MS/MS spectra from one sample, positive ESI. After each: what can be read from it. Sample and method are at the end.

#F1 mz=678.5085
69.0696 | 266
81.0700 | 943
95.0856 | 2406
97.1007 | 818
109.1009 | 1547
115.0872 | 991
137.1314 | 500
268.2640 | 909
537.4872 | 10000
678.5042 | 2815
[M+H]+ of PE 31:0, C36H72NO8P (rule-based lipid annotation). Sum composition; the individual chains are not resolved. Retention time: 1063 s.
Peak assignments: 678.5042: precursor; 537.4872: C34H65O4+; 268.2640: C17H34NO+; 137.1314: C10H17+; 109.1009: C8H13+; 97.1007: C7H13+; 95.0856: C7H11+; 81.0700: C6H9+

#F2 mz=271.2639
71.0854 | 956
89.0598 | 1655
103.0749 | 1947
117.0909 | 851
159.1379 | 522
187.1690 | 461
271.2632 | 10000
C17H35O2+; most likely C17H34O2 as [M+H]+. No structure assigned. Retention time: 1059 s.
Peak assignments: 271.2632: precursor; 187.1690: C11H23O2+; 159.1379: C9H19O2+; 117.0909: C6H13O2+; 103.0749: C5H11O2+; 71.0854: C5H11+
Chance of each structure for C17H34O2 [M+H]+: Ethyl pentadecanoate, CCCCCCCCCCCCCCC(=O)OCC: 37%; not listed: 63%

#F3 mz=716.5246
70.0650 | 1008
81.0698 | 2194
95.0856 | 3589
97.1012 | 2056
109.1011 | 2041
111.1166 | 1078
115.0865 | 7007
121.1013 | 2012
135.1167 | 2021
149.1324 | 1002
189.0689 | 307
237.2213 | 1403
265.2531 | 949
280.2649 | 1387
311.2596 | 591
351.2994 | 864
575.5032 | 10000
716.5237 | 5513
PE 34:2, C39H74NO8P, [M+H]+; phosphatidylethanolamine by its class-specific fragments. Retention time: 1059 s.
Peak assignments: 716.5237: precursor; 575.5032: C37H67O4+; 265.2531: C18H33O+; 237.2213: C16H29O+; 149.1324: C11H17+; 135.1167: C10H15+; 121.1013: C9H13+; 111.1166: C8H15+; 109.1011: C8H13+; 97.1012: C7H13+; 95.0856: C7H11+; 81.0698: C6H9+; 70.0650: C4H8N+

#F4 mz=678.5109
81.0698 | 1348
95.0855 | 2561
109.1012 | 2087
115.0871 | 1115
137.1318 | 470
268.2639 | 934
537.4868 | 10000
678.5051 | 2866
Lipid: PE 31:0 (C36H72NO8P, [M+H]+). Retention time: 1065 s.
Peak assignments: 678.5051: precursor; 537.4868: C34H65O4+; 268.2639: C17H34NO+; 137.1318: C10H17+; 109.1012: C8H13+; 95.0855: C7H11+; 81.0698: C6H9+

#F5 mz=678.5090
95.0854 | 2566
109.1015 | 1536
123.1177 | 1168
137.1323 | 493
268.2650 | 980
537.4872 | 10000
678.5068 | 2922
Fragments are those of a phosphatidylethanolamine. Mass fits PE 31:0, C36H72NO8P, as [M+H]+. Sum composition; the individual chains are not resolved. Retention time: 1062 s.
Peak assignments: 678.5068: precursor; 537.4872: C34H65O4+; 137.1323: C10H17+; 109.1015: C8H13+; 95.0854: C7H11+

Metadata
Species: Vibrio
Acquired on: impact II
Sample metadata: strain: Cn26-H1; extract: Lyophilized; medium: agar
Data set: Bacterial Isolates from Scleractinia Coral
